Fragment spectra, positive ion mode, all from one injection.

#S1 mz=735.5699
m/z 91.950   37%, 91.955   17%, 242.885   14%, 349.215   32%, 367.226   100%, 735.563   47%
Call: Unassigned. Retention 17.8 min. Energy setting: 27.5.

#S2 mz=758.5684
m/z 60.081   2%, 86.097   3%, 91.952   10%, 127.847   2%, 184.074   100% C5H15NO4P+
Call: Fragments are those of a phosphatidylcholine. Mass fits PC 34:2, C42H80NO8P, as [M+H]+. Sum composition; the individual chains are not resolved. Retention 18.0 min. Energy setting: 27.5.

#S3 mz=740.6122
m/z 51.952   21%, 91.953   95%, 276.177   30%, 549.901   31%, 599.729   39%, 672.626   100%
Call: Unknown. Retention 18.0 min. Energy setting: 27.5.

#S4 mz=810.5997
m/z 66.082   5%, 79.873   5%, 82.036   5%, 86.097   9% C5H12N+, 91.948   12%, 91.954   21%, 127.892   6%, 184.074   100% C5H15NO4P+, 322.764   6%
Call: PC 38:4, C46H84NO8P, [M+H]+; phosphatidylcholine by its class-specific fragments. Only the total of carbons and double bonds is known. Retention 18.0 min. Energy setting: 27.5.

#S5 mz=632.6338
m/z 252.269   12% C17H34N+, 264.270   100% C18H34N+, 282.280   15% C18H36NO+, 368.392   2%
Call: Lipid: Cer 18:1;O2/24:0 (C42H83NO3, [M+H-H2O]+). Retention 18.1 min. Energy setting: 27.5.

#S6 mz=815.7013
m/z 71.086   3%, 86.097   3%, 91.948   5%, 91.954   7%, 102.064   4%, 184.074   100% C5H15NO4P+, 239.088   3%
Call: Level 3: SM 42:1;O2 | C47H95N2O6P | [M+H]+. Only the total of carbons and double bonds is known. Retention 18.1 min. Energy setting: 27.5.

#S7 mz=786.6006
m/z 86.097   3%, 91.953   8%, 104.108   2%, 141.104   2%, 184.074   100% C5H15NO4P+, 387.992   3%, 547.726   2%, 597.442   2%, 688.479   2%
Call: PC 36:2, C44H84NO8P, [M+H]+; phosphatidylcholine by its class-specific fragments. Retention 18.1 min. Energy setting: 27.5.

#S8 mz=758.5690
m/z 58.039   2%, 83.961   2%, 86.097   3%, 91.948   4%, 91.954   6%, 184.074   100% C5H15NO4P+, 209.224   2%, 393.024   3%, 585.761   3%
Call: Lipid: PC 34:2 (C42H80NO8P, [M+H]+). Sum composition; the individual chains are not resolved. Retention 18.3 min. Energy setting: 27.5.

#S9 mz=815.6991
m/z 91.950   10%, 91.955   5%, 95.086   6% C7H11+, 141.957   5%, 184.074   100% C5H15NO4P+, 367.144   6%, 477.932   4%, 735.876   5%, 787.930   5%, 801.528   6%
Call: Lipid: SM 42:1;O2 (C47H95N2O6P, [M+H]+). Retention 18.5 min. Energy setting: 27.5.

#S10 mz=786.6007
m/z 83.071   2%, 91.950   12%, 121.885   3%, 156.927   3%, 184.074   100% C5H15NO4P+, 536.081   3%
Call: Lipid: PC 36:2 (C44H84NO8P, [M+H]+). Retention 18.5 min. Energy setting: 27.5.

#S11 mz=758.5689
m/z 86.097   4%, 91.949   9%, 184.074   100% C5H15NO4P+, 224.030   3%, 533.501   2%, 691.950   3%, 724.965   3%
Call: Level 3: PC 34:2 | C42H80NO8P | [M+H]+. Sum composition; the individual chains are not resolved. Retention 18.7 min. Energy setting: 27.5.

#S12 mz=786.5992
m/z 81.060   3%, 86.097   4%, 91.953   12%, 184.074   100% C5H15NO4P+, 259.937   3%, 315.221   3%, 334.167   3%, 493.953   3%, 654.554   3%, 706.065   3%
Call: Lipid: PC 36:2 (C44H84NO8P, [M+H]+). Retention 18.9 min. Energy setting: 27.5.

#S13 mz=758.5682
m/z 83.867   3%, 91.949   10%, 91.955   7%, 184.074   100% C5H15NO4P+, 229.190   3%, 237.830   3%, 429.697   3%, 449.750   3%, 455.022   3%
Call: Fragments are those of a phosphatidylcholine. Mass fits PC 34:2, C42H80NO8P, as [M+H]+. Retention 19.1 min. Energy setting: 27.5.

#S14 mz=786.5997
m/z 89.048   4%, 91.954   10%, 184.074   100% C5H15NO4P+, 189.046   4%, 224.952   4%, 659.396   4%
Call: Level 3: PC 36:2 | C44H84NO8P | [M+H]+. Sum composition; the individual chains are not resolved. Retention 19.3 min. Energy setting: 27.5.

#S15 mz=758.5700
m/z 91.948   7%, 91.954   12%, 168.847   3%, 184.074   100% C5H15NO4P+, 245.906   4%, 502.282   4%
Call: Level 3: PC 34:2 | C42H80NO8P | [M+H]+. Sum composition; the individual chains are not resolved. Retention 19.5 min. Energy setting: 27.5.

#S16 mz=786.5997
m/z 82.949   4%, 91.948   9%, 91.953   10%, 166.062   4%, 184.074   100% C5H15NO4P+
Call: Fragments are those of a phosphatidylcholine. Mass fits PC 36:2, C44H84NO8P, as [M+H]+. Retention 19.7 min. Energy setting: 27.5.

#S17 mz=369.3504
m/z 81.070   13% C6H9+, 83.086   12% C6H11+, 91.952   17%, 95.086   19% C7H11+, 109.101   12% C8H13+, 135.117   19% C10H15+, 147.117   36% C11H15+, 161.133   21% C12H17+, 175.149   11% C13H19+, 369.352   100% C27H45+ precursor
Call: Ion formula C27H45+; adduct and structure open. Estimated probability 1.00. Retention 19.9 min. Energy setting: 27.5.

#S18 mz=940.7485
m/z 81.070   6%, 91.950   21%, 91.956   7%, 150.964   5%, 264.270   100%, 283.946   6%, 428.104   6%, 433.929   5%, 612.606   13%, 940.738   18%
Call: Not annotated. Retention 20.3 min. Energy setting: 27.5.

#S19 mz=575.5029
m/z 57.070   56% C4H9+, 67.055   61% C5H7+, 71.086   52% C5H11+, 81.070   95% C6H9+, 83.086   39% C6H11+, 85.102   37% C6H13+, 95.086   100% C7H11+, 109.102   51% C8H13+, 123.117   35% C9H15+, 575.504   50% C37H67O4+ precursor
Call: Ion formula C37H67O4+; adduct and structure open. Likely class: Glycerolipids. Estimated probability 1.00. Retention 20.5 min. Energy setting: 27.5.

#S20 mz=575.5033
m/z 57.070   61% C4H9+, 67.055   52% C5H7+, 71.086   60% C5H11+, 81.070   87% C6H9+, 83.086   41% C6H11+, 85.101   36% C6H13+, 95.086   100% C7H11+, 109.102   57% C8H13+, 123.117   42% C9H15+, 575.505   65% C37H67O4+ precursor
Call: Ion formula C37H67O4+; adduct and structure open. Estimated probability 1.00. Retention 20.9 min. Energy setting: 27.5.

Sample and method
Sample origin: Mus musculus
Instrument: Thermo Q Exactive Orbitrap
Material: blood plasma
Treatment: dimethyl fumarate
Medium: control diet
Run details: chromatography: Reversed phase; Thermo Acclaim C30 (150 x 2.1mm,3um); sample source: Plasma; diet: ctrl
Study: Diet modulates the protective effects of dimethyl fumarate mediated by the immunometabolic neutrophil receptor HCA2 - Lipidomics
